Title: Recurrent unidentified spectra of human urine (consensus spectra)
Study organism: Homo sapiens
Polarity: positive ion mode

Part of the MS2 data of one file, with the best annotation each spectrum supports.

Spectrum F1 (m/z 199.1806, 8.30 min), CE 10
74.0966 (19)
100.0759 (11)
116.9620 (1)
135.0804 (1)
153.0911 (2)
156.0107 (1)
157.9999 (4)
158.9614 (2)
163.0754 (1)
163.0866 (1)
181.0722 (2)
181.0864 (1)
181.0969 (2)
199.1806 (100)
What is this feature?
Likely formula C11H22N2O ([M+H]+, ion C11H23N2O+). Likely class: Organic carbonic acids and derivatives.
Ranked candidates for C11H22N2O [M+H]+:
  3-cyclohexyl-1,1-diethylurea, CCN(CC)C(=O)NC1CCCCC1: 42%
  3-(cyclopentylmethyl)-1,1-diethylurea, CCN(CC)C(=O)NCC1CCCC1: 6%
  something else: 52%
Peaks:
  74.0966 C4H12N+
  100.0759 C5H10NO+ (C6H13N lost)
  199.1806 C11H23N2O+ precursor

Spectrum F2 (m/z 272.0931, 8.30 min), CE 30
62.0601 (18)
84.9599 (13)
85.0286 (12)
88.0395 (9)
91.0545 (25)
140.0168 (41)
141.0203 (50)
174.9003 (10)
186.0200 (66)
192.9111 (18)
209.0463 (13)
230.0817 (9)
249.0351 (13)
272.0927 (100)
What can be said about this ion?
Likely formula C10H19NO4S ([M+Na]+, ion C10H19NNaO4S+). Likely class: Carboxylic acids and derivatives.
Ranked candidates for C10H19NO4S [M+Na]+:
  N-acetylfelinine*, CC(=O)NC(CSC(C)(C)CCO)C(=O)O: 14%
  something else: 86%
Peaks:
  62.0601 C2H8NO+
  85.0286 C4H5O2+
  88.0395 C3H6NO2+
  91.0545 C7H7+
  140.0168 C6H6NOS+
  186.0200 C5H9NNaO3S+ (C5H10O lost)
  230.0817 C8H17NNaO3S+ (C2H2O lost)
  272.0927 C10H19NNaO4S+ precursor

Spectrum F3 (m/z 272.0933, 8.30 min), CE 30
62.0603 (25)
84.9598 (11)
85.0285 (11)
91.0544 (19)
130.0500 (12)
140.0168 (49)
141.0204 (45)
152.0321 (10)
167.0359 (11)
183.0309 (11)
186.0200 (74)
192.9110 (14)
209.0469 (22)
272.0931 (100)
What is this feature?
Likely formula C10H19NO4S ([M+Na]+, ion C10H19NNaO4S+). Likely class: Carboxylic acids and derivatives.
Ranked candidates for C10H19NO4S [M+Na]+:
  N-acetylfelinine*, CC(=O)NC(CSC(C)(C)CCO)C(=O)O: 14%
  something else: 86%
Peaks:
  62.0603 C2H8NO+
  85.0285 C4H5O2+
  91.0544 C7H7+
  130.0500 C5H8NO3+
  140.0168 C6H6NOS+
  152.0321 C5H7NNaO3+
  186.0200 C5H9NNaO3S+ (C5H10O lost)
  272.0931 C10H19NNaO4S+ precursor

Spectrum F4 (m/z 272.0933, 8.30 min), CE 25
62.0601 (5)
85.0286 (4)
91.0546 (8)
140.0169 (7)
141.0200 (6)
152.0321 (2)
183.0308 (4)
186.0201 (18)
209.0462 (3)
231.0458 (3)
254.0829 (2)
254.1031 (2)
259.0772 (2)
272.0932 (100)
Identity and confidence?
Likely formula C10H19NO4S ([M+Na]+, ion C10H19NNaO4S+). Likely class: Carboxylic acids and derivatives.
Ranked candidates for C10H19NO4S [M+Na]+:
  N-acetylfelinine*, CC(=O)NC(CSC(C)(C)CCO)C(=O)O: 13%
  something else: 87%
Peaks:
  62.0601 C2H8NO+
  85.0286 C4H5O2+
  91.0546 C7H7+
  140.0169 C6H6NOS+
  152.0321 C5H7NNaO3+
  186.0201 C5H9NNaO3S+ (C5H10O lost)
  254.0829 C10H17NNaO3S+ (H2O lost)
  272.0932 C10H19NNaO4S+ precursor

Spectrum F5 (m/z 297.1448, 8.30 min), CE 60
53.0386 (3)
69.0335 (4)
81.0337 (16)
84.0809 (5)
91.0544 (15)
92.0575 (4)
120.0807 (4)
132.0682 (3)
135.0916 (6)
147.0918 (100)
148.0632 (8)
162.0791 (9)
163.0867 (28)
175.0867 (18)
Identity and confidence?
Likely formula C14H20N2O5 ([M+H]+, ion C14H21N2O5+). Likely class: Benzimidazoles.
Ranked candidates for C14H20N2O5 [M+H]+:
  Cc1cc2[nH]c(=O)n(CC(O)C(O)C(O)CO)c2cc1C (in silico): 17%
  something else: 83%
Peaks:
  81.0337 C5H5O+
  84.0809 C5H10N+
  91.0544 C7H7+
  135.0916 C8H11N2+
  147.0918 C9H11N2+
  163.0867 C9H11N2O+
  175.0867 C10H11N2O+

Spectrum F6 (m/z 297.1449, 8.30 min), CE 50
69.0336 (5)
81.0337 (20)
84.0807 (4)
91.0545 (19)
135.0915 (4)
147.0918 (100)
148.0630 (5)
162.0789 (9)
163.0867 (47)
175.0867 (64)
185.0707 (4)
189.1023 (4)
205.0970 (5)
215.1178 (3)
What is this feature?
Likely formula C14H20N2O5 ([M+H]+, ion C14H21N2O5+). Likely class: Benzimidazoles.
Ranked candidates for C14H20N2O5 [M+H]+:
  Cc1cc2[nH]c(=O)n(CC(O)C(O)C(O)CO)c2cc1C (in silico): 17%
  something else: 83%
Peaks:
  69.0336 C4H5O+
  81.0337 C5H5O+
  84.0807 C5H10N+
  91.0545 C7H7+
  147.0918 C9H11N2+
  163.0867 C9H11N2O+
  175.0867 C10H11N2O+
  185.0707 C11H9N2O+
  205.0970 C11H13N2O2+ (C3H8O3 lost)

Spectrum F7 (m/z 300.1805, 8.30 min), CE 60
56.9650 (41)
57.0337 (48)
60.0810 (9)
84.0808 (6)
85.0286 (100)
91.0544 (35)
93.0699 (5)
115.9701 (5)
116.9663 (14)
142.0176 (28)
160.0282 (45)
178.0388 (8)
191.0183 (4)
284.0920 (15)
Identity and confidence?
acylcarnitine; CAR 8:2;O; C15H25NO5; [M+H]+. Only the carbons, unsaturation and extra oxygens of the chain are known.
Peaks:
  57.0337 C3H5O+
  60.0810 C3H10N+
  84.0808 C5H10N+
  85.0286 C4H5O2+
  91.0544 C7H7+
  93.0699 C7H9+

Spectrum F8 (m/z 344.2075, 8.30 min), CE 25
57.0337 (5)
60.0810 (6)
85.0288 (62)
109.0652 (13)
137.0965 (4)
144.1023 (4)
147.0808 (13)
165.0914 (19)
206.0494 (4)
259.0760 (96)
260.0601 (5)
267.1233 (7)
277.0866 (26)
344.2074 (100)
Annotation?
[M+H]+ of CAR 10:2;O2, C17H29NO6 (rule-based lipid annotation).
Peaks:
  57.0337 C3H5O+
  60.0810 C3H10N+
  85.0288 C4H5O2+
  109.0652 C7H9O+
  144.1023 C7H14NO2+
  147.0808 C10H11O+
  165.0914 C10H13O2+
  267.1233 C14H19O5+ (C3H11NO lost)
  344.2074 C17H30NO6+ precursor

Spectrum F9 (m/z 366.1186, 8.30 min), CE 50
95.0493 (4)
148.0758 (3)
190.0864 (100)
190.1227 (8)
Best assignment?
Ion formula C17H20NO8+; adduct and structure open.
Peaks:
  190.0864 C11H12NO2+
  190.1227 C12H16NO+

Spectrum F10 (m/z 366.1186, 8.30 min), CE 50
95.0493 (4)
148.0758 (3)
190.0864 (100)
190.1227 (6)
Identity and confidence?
Ion formula C17H20NO8+; adduct and structure open.
Peaks:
  95.0493 C6H7O+
  190.0864 C11H12NO2+
  190.1227 C12H16NO+

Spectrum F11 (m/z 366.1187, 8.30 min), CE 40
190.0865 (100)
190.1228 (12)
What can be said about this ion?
Ion formula C17H20NO8+; adduct and structure open.
Peaks:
  190.0865 C11H12NO2+
  190.1228 C12H16NO+

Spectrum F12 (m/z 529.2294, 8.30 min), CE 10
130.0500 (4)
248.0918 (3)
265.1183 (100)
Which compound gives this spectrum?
Ion formula C26H33N4O8+; adduct and structure open.
Peaks:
  265.1183 C13H17N2O4+

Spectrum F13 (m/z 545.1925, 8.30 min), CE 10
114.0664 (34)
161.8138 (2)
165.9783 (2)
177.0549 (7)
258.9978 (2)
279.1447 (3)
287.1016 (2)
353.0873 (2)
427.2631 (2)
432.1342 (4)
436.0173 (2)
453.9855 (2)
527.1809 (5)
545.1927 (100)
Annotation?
C23H26FN8O7+ fits the precursor and fragments; [M+H]+ of C23H25FN8O7. Structure not assigned.
Peaks:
  114.0664 C4H8N3O+
  177.0549 C10H9O3+
  287.1016 C8H12FN8O3+
  527.1809 C23H24FN8O6+ (H2O lost)
  545.1927 C23H26FN8O7+ precursor

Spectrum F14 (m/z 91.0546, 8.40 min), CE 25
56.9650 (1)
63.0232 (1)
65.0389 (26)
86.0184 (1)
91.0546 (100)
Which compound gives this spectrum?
Ion formula C7H7+; adduct and structure open.
Peaks:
  65.0389 C5H5+ (C2H2 lost)
  91.0546 C7H7+ precursor

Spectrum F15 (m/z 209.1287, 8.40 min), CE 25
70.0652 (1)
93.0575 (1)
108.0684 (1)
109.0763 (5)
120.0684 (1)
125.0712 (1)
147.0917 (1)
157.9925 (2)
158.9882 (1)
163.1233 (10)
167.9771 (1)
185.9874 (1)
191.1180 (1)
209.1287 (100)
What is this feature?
Ion formula C11H17N2O2+; adduct and structure open. Likely class: Carboxylic acids and derivatives.
Peaks:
  70.0652 C4H8N+
  93.0575 C6H7N+•
  109.0763 C6H9N2+
  125.0712 C6H9N2O+ (C5H8O lost)
  147.0917 C9H11N2+ (C2H6O2 lost)
  163.1233 C10H15N2+ (CH2O2 lost)
  191.1180 C11H15N2O+ (H2O lost)
  209.1287 C11H17N2O2+ precursor

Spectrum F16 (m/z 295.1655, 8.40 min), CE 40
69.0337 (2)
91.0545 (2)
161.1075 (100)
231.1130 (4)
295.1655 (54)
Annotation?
Best ion formula, uncertain: C15H23N2O4+.
Peaks:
  161.1075 C10H13N2+
  295.1655 C15H23N2O4+ precursor

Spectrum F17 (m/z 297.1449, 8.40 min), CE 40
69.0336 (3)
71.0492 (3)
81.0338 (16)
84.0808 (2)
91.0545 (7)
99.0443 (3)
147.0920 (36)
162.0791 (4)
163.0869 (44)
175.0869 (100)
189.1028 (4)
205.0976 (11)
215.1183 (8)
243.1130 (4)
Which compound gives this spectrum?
Ion formula C14H21N2O5+; adduct and structure open. Likely class: Benzimidazoles.
Peaks:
  81.0338 C5H5O+
  91.0545 C7H7+
  147.0920 C9H11N2+
  163.0869 C9H11N2O+
  175.0869 C10H11N2O+
  205.0976 C11H13N2O2+ (C3H8O3 lost)
  215.1183 C13H15N2O+ (CH6O4 lost)

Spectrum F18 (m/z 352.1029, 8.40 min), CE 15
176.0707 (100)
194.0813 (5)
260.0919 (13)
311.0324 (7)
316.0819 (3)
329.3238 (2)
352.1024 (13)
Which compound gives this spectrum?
Best ion formula, uncertain: C16H18NO8+.
Peaks:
  176.0707 C10H10NO2+
  194.0813 C10H12NO3+
  260.0919 C14H14NO4+ (C2H4O4 lost)
  352.1024 C16H18NO8+ precursor

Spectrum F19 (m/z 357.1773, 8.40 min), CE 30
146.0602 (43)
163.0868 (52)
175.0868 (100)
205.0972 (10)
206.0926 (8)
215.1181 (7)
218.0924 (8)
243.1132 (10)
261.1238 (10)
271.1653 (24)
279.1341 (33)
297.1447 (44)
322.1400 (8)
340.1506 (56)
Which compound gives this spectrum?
Ion formula C15H25N4O6+; adduct and structure open. Likely class: Benzene and substituted derivatives.
Peaks:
  146.0602 C9H8NO+
  163.0868 C9H11N2O+
  175.0868 C10H11N2O+
  205.0972 C11H13N2O2+
  206.0926 C10H12N3O2+
  215.1181 C13H15N2O+
  243.1132 C14H15N2O2+
  261.1238 C14H17N2O3+ (CH8N2O3 lost)
  271.1653 C13H23N2O4+ (C2H2N2O2 lost)
  279.1341 C14H19N2O4+ (CH6N2O2 lost)
  297.1447 C14H21N2O5+ (CH4N2O lost)
  322.1400 C15H20N3O5+ (H2O + NH3 lost)
  340.1506 C15H22N3O6+ (NH3 lost)

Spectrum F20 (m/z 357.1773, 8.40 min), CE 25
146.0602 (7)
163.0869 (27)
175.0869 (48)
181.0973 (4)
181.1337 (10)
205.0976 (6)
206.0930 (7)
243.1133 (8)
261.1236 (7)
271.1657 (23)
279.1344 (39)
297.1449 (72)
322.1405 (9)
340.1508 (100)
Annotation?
Ion formula C15H25N4O6+; adduct and structure open. Likely class: Benzene and substituted derivatives.
Peaks:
  146.0602 C9H8NO+
  163.0869 C9H11N2O+
  175.0869 C10H11N2O+
  181.0973 C9H13N2O2+
  181.1337 C10H17N2O+
  205.0976 C11H13N2O2+
  206.0930 C10H12N3O2+
  243.1133 C14H15N2O2+
  261.1236 C14H17N2O3+ (CH8N2O3 lost)
  271.1657 C13H23N2O4+ (C2H2N2O2 lost)
  279.1344 C14H19N2O4+ (CH6N2O2 lost)
  297.1449 C14H21N2O5+ (CH4N2O lost)
  322.1405 C15H20N3O5+ (H2O + NH3 lost)
  340.1508 C15H22N3O6+ (NH3 lost)

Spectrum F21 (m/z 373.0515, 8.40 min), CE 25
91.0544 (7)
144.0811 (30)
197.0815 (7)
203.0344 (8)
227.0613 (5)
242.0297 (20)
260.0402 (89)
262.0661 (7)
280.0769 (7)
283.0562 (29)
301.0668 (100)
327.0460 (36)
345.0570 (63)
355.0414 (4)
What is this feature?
Level 4: C13H12N2O11 | [M+H]+.
Peaks:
  91.0544 C7H7+
  144.0811 C10H10N+
  197.0815 C10H13O4+
  203.0344 C11H7O4+
  242.0297 C9H8NO7+
  260.0402 C9H10NO8+
  283.0562 C11H11N2O7+ (C2H2O4 lost)
  301.0668 C11H13N2O8+ (C2O3 lost)
  327.0460 C12H11N2O9+ (CH2O2 lost)
  345.0570 C12H13N2O10+ (CO lost)
  355.0414 C13H11N2O10+ (H2O lost)

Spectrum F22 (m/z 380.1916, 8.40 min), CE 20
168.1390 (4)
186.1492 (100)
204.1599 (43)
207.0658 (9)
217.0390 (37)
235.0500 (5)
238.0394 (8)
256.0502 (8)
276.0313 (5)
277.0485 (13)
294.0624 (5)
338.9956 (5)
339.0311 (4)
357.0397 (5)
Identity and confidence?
Likely formula C16H29NO9 ([M+H]+, ion C16H30NO9+).
Peaks:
  168.1390 C10H18NO+
  186.1492 C10H20NO2+
  204.1599 C10H22NO3+
  207.0658 C11H11O4+

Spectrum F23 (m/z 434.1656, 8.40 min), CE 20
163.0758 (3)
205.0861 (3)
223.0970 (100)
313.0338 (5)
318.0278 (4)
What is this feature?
Likely formula C18H24O11 ([M+NH4]+, ion C18H28NO11+).
Peaks:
  223.0970 C12H15O4+

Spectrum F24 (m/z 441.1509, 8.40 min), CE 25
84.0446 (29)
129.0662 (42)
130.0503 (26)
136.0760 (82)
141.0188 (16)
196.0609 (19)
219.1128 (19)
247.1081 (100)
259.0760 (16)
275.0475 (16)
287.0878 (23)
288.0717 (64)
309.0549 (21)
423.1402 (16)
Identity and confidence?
Likely formula C19H24N2O10 ([M+H]+, ion C19H25N2O10+). Likely class: Carboxylic acids and derivatives.
Ranked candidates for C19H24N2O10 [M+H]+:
  NC(=O)CCC(NC(=O)Cc1ccccc1)C(=O)OC1OC(C(=O)O)C(O)C(O)C1O (in silico): 13%
  something else: 87%
Peaks:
  84.0446 C4H6NO+
  129.0662 C5H9N2O2+
  130.0503 C5H8NO3+
  136.0760 C8H10NO+
  141.0188 C6H5O4+
  196.0609 C9H10NO4+
  219.1128 C12H15N2O2+
  247.1081 C13H15N2O3+
  259.0760 C18H11O2+
  287.0878 C11H15N2O7+
  288.0717 C11H14NO8+
  423.1402 C19H23N2O9+ (H2O lost)

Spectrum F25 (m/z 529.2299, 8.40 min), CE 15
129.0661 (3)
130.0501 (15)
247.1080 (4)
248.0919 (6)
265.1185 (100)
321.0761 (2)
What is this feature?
Ion formula C26H33N4O8+; adduct and structure open.
Peaks:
  130.0501 C5H8NO3+
  248.0919 C13H14NO4+
  265.1185 C13H17N2O4+

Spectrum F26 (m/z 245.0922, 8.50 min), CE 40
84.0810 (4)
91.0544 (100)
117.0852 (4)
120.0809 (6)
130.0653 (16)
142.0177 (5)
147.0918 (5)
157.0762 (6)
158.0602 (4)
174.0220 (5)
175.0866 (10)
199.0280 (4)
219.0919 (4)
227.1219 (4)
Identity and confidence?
Ion formula C13H13N2O3+; adduct and structure open.
Peaks:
  91.0544 C7H7+
  120.0809 C8H10N+
  130.0653 C9H8N+
  147.0918 C9H11N2+ (C4H2O3 lost)
  157.0762 C10H9N2+ (C3H4O3 lost)
  175.0866 C10H11N2O+ (C3H2O2 lost)

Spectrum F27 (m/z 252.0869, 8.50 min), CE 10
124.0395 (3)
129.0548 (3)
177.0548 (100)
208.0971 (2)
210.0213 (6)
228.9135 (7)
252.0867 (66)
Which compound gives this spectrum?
Ion formula C12H14NO5+; adduct and structure open.
Peaks:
  177.0548 C10H9O3+ (C2H5NO2 lost)
  252.0867 C12H14NO5+ precursor

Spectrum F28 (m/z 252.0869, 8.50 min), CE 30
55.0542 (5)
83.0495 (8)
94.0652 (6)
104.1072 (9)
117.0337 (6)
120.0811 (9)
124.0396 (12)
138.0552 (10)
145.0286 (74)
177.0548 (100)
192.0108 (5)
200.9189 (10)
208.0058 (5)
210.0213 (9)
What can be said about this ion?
Likely formula C12H13NO5 ([M+H]+, ion C12H14NO5+).
Ranked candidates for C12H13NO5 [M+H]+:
  N-feruloylglycine, COc1cc(C=CC(=O)NCC(=O)O)ccc1O: 11%
  something else: 89%
Peaks:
  55.0542 C4H7+
  83.0495 C5H7O+
  94.0652 C6H8N+
  117.0337 C8H5O+
  120.0811 C8H10N+
  124.0396 C6H6NO2+
  138.0552 C7H8NO2+
  145.0286 C9H5O2+
  177.0548 C10H9O3+ (C2H5NO2 lost)

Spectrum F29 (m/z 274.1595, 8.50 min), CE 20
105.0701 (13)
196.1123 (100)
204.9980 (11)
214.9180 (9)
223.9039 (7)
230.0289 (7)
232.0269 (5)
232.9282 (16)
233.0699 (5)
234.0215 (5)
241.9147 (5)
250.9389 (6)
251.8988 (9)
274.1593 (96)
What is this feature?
Likely formula C20H19N ([M+H]+, ion C20H20N+).
Ranked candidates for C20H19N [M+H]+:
  N-phenyl-2-(1-phenylethyl)aniline, CC(c1ccccc1)c1ccccc1Nc1ccccc1: 40%
  CC(c1ccccc1)c1cccc(-c2ccccc2)c1N (in silico): 7%
  something else: 53%
Peaks:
  105.0701 C8H9+
  196.1123 C14H14N+ (C6H6 lost)
  274.1593 C20H20N+ precursor

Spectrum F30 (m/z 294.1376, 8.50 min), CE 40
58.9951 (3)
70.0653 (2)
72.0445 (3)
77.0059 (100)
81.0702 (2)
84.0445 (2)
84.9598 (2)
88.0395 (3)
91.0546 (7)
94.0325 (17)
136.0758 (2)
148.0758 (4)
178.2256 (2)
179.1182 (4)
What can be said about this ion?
Best formula C12H23NO5S as [M+H]+; not identified further.
Peaks:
  77.0059 C2H5OS+
  91.0546 C7H7+
  94.0325 C2H8NOS+
  148.0758 C9H10NO+
